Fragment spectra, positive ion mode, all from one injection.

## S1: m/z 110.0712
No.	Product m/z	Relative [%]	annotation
1	56.0498	1	C3H6N+
2	67.0291	1	C3H3N2+
3	68.0495	9	C4H6N+
4	69.0447	16	C3H5N2+
5	70.0651	10	C4H8N+
6	81.0446	1	C4H5N2+
7	82.0650	1
8	83.0603	4	C4H7N2+
9	84.0807	1
10	88.0040	1
11	93.0446	2	C5H5N2+
12	94.0650	2
13	96.0682	1
14	97.0094	1
15	110.0712	100	precursor
Call: The ion is C5H8N3+. Estimated probability 1.00. Observed at 618 s.

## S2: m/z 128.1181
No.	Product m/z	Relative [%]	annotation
1	58.0653	3
2	59.0606	9	C2H7N2+
3	60.0446	4
4	70.0651	29	C4H8N+
5	83.0602	4	C4H7N2+
6	84.0807	3
7	85.0759	17	C4H9N2+
8	86.0599	3
9	111.0915	100	C6H11N2+
10	112.0947	5
11	128.1180	25	precursor
Call: The ion is C6H14N3+. Estimated probability 1.00. Observed at 612 s.
Possible structures for C6H13N3 [M+H]+ (probability): 2-(2-methyl-4,5-dihydroimidazol-1-yl)ethanamine, CC1=NCCN1CCN 0.10; something else 0.90

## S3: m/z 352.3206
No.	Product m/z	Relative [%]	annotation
1	55.0545	8	C4H7+
2	57.0702	21	C4H9+
3	59.0494	5	C3H7O+
4	67.0543	54	C5H7+
5	69.0698	28	C5H9+
6	71.0856	9	C5H11+
7	79.0542	5	C6H7+
8	81.0698	97	C6H9+
9	83.0854	24	C6H11+
10	91.0544	5	C7H7+
11	93.0699	6	C7H9+
12	95.0854	100	C7H11+
13	96.0886	6
14	97.1014	21	C7H13+
15	101.0598	23	C5H9O2+
16	107.0856	16	C8H11+
17	109.1011	60	C8H13+
18	115.0753	5	C6H11O2+
19	121.1009	22	C9H13+
20	123.1167	38	C9H15+
21	124.0869	5
22	133.1009	6	C10H13+
23	135.1167	7	C10H15+
24	137.1327	19	C10H17+
25	141.1274	16	C9H17O+
26	147.1171	5	C11H15+
27	153.1273	5	C10H17O+
28	161.1323	18	C12H17+
29	165.1635	6	C12H21+
30	299.2748	5
31	312.3261	37
32	317.2831	18	C22H37O+
33	335.2552	7
34	335.2935	94	C22H39O2+
35	336.2977	14
36	352.3183	24	precursor
Call: The ion is C22H42NO2+. Estimated probability 1.00. Observed at 618 s.

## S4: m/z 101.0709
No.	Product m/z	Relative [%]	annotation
1	56.0497	11	C3H6N+
2	58.0290	4	C2H4NO+
3	58.0654	8	C3H8N+
4	59.0606	100	C2H7N2+
5	60.0446	9	C2H6NO+
6	84.0807	6
7	101.0709	11	precursor
Call: C4H9N2O+; most likely C4H8N2O as [M+H]+. No structure assigned. Estimated probability 0.81. Observed at 628 s.

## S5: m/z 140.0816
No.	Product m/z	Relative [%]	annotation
1	56.0497	5	C3H6N+
2	57.0449	4
3	58.0290	20	C2H4NO+
4	58.0654	4	C3H8N+
5	59.0606	3
6	68.0495	2
7	70.0651	3
8	71.0603	3
9	81.0447	3
10	82.0650	5	C5H8N+
11	95.0602	6	C5H7N2+
12	96.0807	3
13	97.0760	9	C5H9N2+
14	98.0712	100	C4H8N3+
15	98.0960	3
16	99.0552	29	C4H7N2O+
17	99.0916	6
18	111.0915	2
19	112.0869	3
20	116.9718	14
21	122.0711	57	C6H8N3+
22	123.0745	2
23	123.0915	8
24	140.0817	95	precursor
Call: The ion is C6H10N3O+. Estimated probability 0.99. Observed at 625 s.

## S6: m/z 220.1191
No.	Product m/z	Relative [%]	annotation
1	56.0497	7	C3H6N+
2	59.0605	11	C2H7N2+
3	70.0651	9	C4H8N+
4	83.0603	8	C4H7N2+
5	85.0758	7	C4H9N2+
6	95.0602	12	C5H7N2+
7	96.0554	6	C4H6N3+
8	97.0760	13	C5H9N2+
9	98.0711	12	C4H8N3+
10	109.0757	14	C6H9N2+
11	110.0713	22	C5H8N3+
12	111.0916	16	C6H11N2+
13	112.0867	27	C5H10N3+
14	113.0597	7
15	122.0713	11	C6H8N3+
16	123.0914	8	C7H11N2+
17	124.0871	10	C6H10N3+
18	136.0868	33	C7H10N3+
19	137.0820	55	C6H9N4+
20	137.1057	8
21	138.0659	7	C6H8N3O+
22	138.1020	18	C7H12N3+
23	149.0822	7	C7H9N4+
24	150.1019	7	C8H12N3+
25	151.0971	10	C7H11N4+
26	161.0820	21	C8H9N4+
27	162.1024	13	C9H12N3+
28	163.0976	10	C8H11N4+
29	177.1134	24
30	178.1085	50	C8H12N5+
31	179.0926	100	C8H11N4O+
32	179.1274	14
33	197.1036	7
34	202.1090	10	C10H12N5+
35	203.1283	13
36	220.1190	43	precursor
Call: Best ion formula, uncertain: C10H14N5O+. Estimated probability 0.69. Observed at 615 s.

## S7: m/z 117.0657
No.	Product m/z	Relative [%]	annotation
1	55.0545	9
2	56.0497	12	C3H6N+
3	57.0450	11	C2H5N2+
4	58.0290	13	C2H4NO+
5	58.0654	40	C3H8N+
6	59.0606	33	C2H7N2+
7	59.0732	16
8	60.0446	25	C2H6NO+
9	70.0652	24
10	71.0492	4
11	71.0603	15	C3H7N2+
12	71.0684	2
13	72.0444	19	C3H6NO+
14	72.0807	46
15	73.0396	7	C2H5N2O+
16	73.0758	10	C3H9N2+
17	73.0842	3
18	74.0601	7	C3H8NO+
19	75.0552	100	C2H7N2O+
20	76.0393	17	C2H6NO2+
21	76.0757	7
22	78.0105	5
23	85.0396	21	C3H5N2O+
24	86.0963	4
25	87.0916	2
26	88.0755	6
27	95.0492	8
28	98.0963	11
29	99.0553	2
30	99.0915	9
31	99.0995	2
32	100.0392	29	C4H6NO2+
33	100.0758	17
34	100.1120	12
35	117.0650	16	precursor
Call: C4H9N2O2+; most likely C4H8N2O2 as [M+H]+. No structure assigned. Estimated probability 0.94. Observed at 622 s.

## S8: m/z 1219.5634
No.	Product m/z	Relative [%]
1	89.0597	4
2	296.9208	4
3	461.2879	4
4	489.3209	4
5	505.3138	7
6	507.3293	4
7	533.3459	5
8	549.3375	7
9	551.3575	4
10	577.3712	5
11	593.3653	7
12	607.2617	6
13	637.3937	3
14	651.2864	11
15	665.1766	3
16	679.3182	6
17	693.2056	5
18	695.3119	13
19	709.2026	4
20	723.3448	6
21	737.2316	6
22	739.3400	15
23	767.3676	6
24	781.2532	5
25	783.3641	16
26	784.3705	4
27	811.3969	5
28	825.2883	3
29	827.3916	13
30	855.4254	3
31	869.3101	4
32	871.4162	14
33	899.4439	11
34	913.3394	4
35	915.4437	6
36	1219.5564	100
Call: No annotation. Observed at 620 s.

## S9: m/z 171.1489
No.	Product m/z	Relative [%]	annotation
1	55.0544	2
2	59.0606	3	C2H7N2+
3	72.0443	30	C3H6NO+
4	72.0807	1
5	83.0602	1
6	83.0854	8	C6H11+
7	84.0443	6	C4H6NO+
8	85.0759	2
9	87.0552	1
10	89.0708	57	C3H9N2O+
11	90.0741	1
12	92.0494	1
13	110.0709	1
14	111.0916	3	C6H11N2+
15	112.0869	1
16	113.1071	3	C6H13N2+
17	126.1024	5
18	127.0976	1
19	130.0498	10
20	130.1589	3
21	153.0911	1
22	154.1337	5
23	171.1488	100	precursor
Call: C9H19N2O+; most likely C9H18N2O as [M+H]+. No structure assigned. Estimated probability 0.90. Observed at 622 s.
Possible structures for C9H18N2O [M+H]+ (probability): 3-Cyclohexyl-1,1-dimethylurea, CN(C)C(=O)NC1CCCCC1 0.25; something else 0.75

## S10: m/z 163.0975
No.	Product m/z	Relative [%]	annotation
1	54.0341	35	C3H4N+
2	68.0495	2
3	80.0368	2
4	81.0446	49	C4H5N2+
5	82.0524	56
6	83.0603	2
7	95.0602	10	C5H7N2+
8	97.0759	2
9	98.0712	3
10	105.0334	16
11	120.0555	4	C6H6N3+
12	121.0633	7
13	121.0760	4	C7H9N2+
14	122.0711	93	C6H8N3+
15	123.0550	2
16	123.0790	67	C6H9N3+•
17	124.0820	2
18	136.0868	28	C7H10N3+
19	140.0816	20
20	146.0710	3
21	163.0975	100	precursor
Call: The ion is C8H11N4+. Estimated probability 1.00. Observed at 627 s.

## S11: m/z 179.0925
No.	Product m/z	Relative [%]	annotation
1	56.0133	20	C2H2NO+
2	56.0497	3
3	68.0495	4
4	69.0447	3
5	70.0651	3
6	81.0446	2
7	83.0602	4
8	95.0603	16	C5H7N2+
9	96.0555	8	C4H6N3+
10	97.0396	26	C4H5N2O+
11	97.0760	7	C5H9N2+
12	98.0476	4
13	109.0759	3
14	110.0712	9	C5H8N3+
15	111.0915	5	C6H11N2+
16	112.0868	5	C5H10N3+
17	119.0491	2
18	120.0556	4	C6H6N3+
19	121.0759	4
20	122.0712	4	C6H8N3+
21	124.0867	3
22	136.0868	13	C7H10N3+
23	137.0820	100	C6H9N4+
24	137.1069	3
25	138.0661	10	C6H8N3O+
26	138.0861	3
27	138.1023	15
28	139.0746	3
29	139.0977	4
30	147.0439	4
31	152.0815	2
32	161.0599	3
33	161.0817	5	C8H9N4+
34	162.1023	7
35	163.0966	2
36	179.0926	45	precursor
Call: The ion is C8H11N4O+. Estimated probability 0.97. Observed at 619 s.

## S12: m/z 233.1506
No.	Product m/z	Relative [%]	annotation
1	56.0498	17	C3H6N+
2	59.0605	12	C2H7N2+
3	70.0651	11	C4H8N+
4	83.0603	13	C4H7N2+
5	85.0759	10	C4H9N2+
6	95.0604	13	C5H7N2+
7	97.0763	17	C5H9N2+
8	109.0761	27	C6H9N2+
9	110.0712	35	C5H8N3+
10	111.0915	22	C6H11N2+
11	112.0868	31	C5H10N3+
12	122.0709	20	C6H8N3+
13	123.0916	14	C7H11N2+
14	124.0868	23	C6H10N3+
15	125.0820	12	C5H9N4+
16	134.0712	12	C7H8N3+
17	136.0866	20	C7H10N3+
18	138.1026	15	C7H12N3+
19	148.0865	17	C8H10N3+
20	149.0822	36	C7H9N4+
21	150.1021	37	C8H12N3+
22	151.0976	40	C7H11N4+
23	163.0979	15	C8H11N4+
24	165.1133	13	C8H13N4+
25	174.1026	12	C10H12N3+
26	174.1274	19
27	175.0978	34	C9H11N4+
28	188.0926	16	C9H10N5+
29	189.1130	14	C10H13N4+
30	190.1086	28	C9H12N5+
31	191.0918	14
32	191.1290	16	C10H15N4+
33	192.0877	12
34	192.1240	56	C9H14N5+
35	216.1239	30	C11H14N5+
36	233.1517	100	precursor
Call: The ion is C11H17N6+. This ion alone may not settle the call. Estimated probability 0.97. Observed at 614 s.

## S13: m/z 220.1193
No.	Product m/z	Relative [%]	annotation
1	56.0498	8	C3H6N+
2	59.0606	11	C2H7N2+
3	68.0495	8	C4H6N+
4	70.0652	10	C4H8N+
5	83.0602	9	C4H7N2+
6	85.0758	9	C4H9N2+
7	95.0604	13	C5H7N2+
8	97.0760	15	C5H9N2+
9	98.0713	12	C4H8N3+
10	109.0759	15	C6H9N2+
11	110.0712	24	C5H8N3+
12	111.0915	16	C6H11N2+
13	112.0868	28	C5H10N3+
14	122.0711	9	C6H8N3+
15	123.0917	7	C7H11N2+
16	124.0869	13	C6H10N3+
17	134.0712	7	C7H8N3+
18	136.0866	30	C7H10N3+
19	137.0820	56	C6H9N4+
20	137.1057	10
21	138.0666	7	C6H8N3O+
22	138.1022	21	C7H12N3+
23	150.1024	10	C8H12N3+
24	151.0977	14	C7H11N4+
25	161.0819	19	C8H9N4+
26	162.1021	13	C9H12N3+
27	163.0978	10	C8H11N4+
28	175.0980	7	C9H11N4+
29	177.1133	29
30	178.1083	50	C8H12N5+
31	179.0927	100	C8H11N4O+
32	179.1279	19
33	180.1238	7
34	202.1085	13	C10H12N5+
35	203.1291	16
36	220.1196	38	precursor
Call: Best ion formula, uncertain: C10H14N5O+. Estimated probability 0.69. Observed at 628 s.

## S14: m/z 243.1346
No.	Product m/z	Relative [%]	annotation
1	68.0496	3
2	81.0447	3
3	81.0698	5	C6H9+
4	83.0855	5	C6H11+
5	95.0855	6	C7H11+
6	97.1009	5
7	107.0855	3
8	114.9565	4
9	120.0554	6	C6H6N3+
10	122.0712	4	C6H8N3+
11	124.0867	3
12	134.0711	3
13	136.0869	3
14	148.0869	4
15	161.0820	54	C8H9N4+
16	161.1326	3
17	163.0974	4
18	163.1478	6
19	175.0977	6	C9H11N4+
20	178.9598	11
21	179.0926	19
22	180.1744	5
23	181.1586	4
24	200.0935	3
25	201.1139	5	C11H13N4+
26	201.9755	11
27	202.0717	3
28	202.1085	100	C10H12N5+
29	203.1141	4
30	207.1382	5
31	216.1242	3
32	220.1191	74
33	221.1216	4
34	226.1090	3
35	226.1799	27
36	243.1375	36	precursor
Call: The ion is C12H15N6+. This ion alone may not settle the call. Estimated probability 0.96. Observed at 624 s.

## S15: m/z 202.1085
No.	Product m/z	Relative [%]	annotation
1	79.0289	4
2	93.0447	4	C5H5N2+
3	120.0555	21	C6H6N3+
4	121.0638	4
5	124.0871	2
6	134.0712	6	C7H8N3+
7	138.0661	5
8	160.0744	10
9	161.0820	100	C8H9N4+
10	162.0775	2
11	162.0882	5
12	175.0978	5	C9H11N4+
13	179.0925	13
14	202.1086	43	precursor
Call: The ion is C10H12N5+. Estimated probability 0.99. Observed at 613 s.

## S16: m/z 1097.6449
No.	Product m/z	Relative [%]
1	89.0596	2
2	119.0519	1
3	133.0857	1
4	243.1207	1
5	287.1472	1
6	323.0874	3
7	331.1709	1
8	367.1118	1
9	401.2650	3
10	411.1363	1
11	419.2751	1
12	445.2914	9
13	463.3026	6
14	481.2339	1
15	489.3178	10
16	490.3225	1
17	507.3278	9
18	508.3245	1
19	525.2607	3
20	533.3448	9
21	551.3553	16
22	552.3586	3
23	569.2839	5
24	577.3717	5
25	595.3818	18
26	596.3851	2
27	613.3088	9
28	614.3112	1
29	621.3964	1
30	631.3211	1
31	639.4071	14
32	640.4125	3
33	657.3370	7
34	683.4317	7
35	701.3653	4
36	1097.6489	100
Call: Unassigned. Observed at 618 s.

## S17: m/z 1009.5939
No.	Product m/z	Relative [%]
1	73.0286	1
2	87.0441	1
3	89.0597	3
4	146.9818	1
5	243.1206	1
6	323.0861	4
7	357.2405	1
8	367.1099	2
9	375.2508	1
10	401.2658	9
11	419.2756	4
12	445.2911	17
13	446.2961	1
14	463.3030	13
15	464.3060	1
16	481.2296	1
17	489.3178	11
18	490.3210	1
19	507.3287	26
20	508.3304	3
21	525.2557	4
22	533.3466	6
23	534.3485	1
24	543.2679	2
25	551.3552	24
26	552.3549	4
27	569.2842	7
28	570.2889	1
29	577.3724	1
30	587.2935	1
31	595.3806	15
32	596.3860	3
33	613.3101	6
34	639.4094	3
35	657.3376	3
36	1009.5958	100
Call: Unknown. Observed at 625 s.

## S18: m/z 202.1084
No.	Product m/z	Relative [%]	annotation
1	79.0289	4	C4H3N2+
2	93.0446	4	C5H5N2+
3	120.0555	21	C6H6N3+
4	121.0639	4
5	134.0712	5	C7H8N3+
6	138.0661	5
7	160.0738	8
8	161.0820	100	C8H9N4+
9	162.0879	6
10	175.0974	5	C9H11N4+
11	179.0925	15
12	202.1086	41	precursor
Call: The ion is C10H12N5+. Estimated probability 0.99. Observed at 624 s.

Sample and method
Source given for the study: built environment
MS platform: Q Exactive
Sample: material: plastic surface swab; setting: teaching building; extract: 50% ethanol; surface location: garbage_can; method: C18 positive ESI Q Exactive Plus
Title: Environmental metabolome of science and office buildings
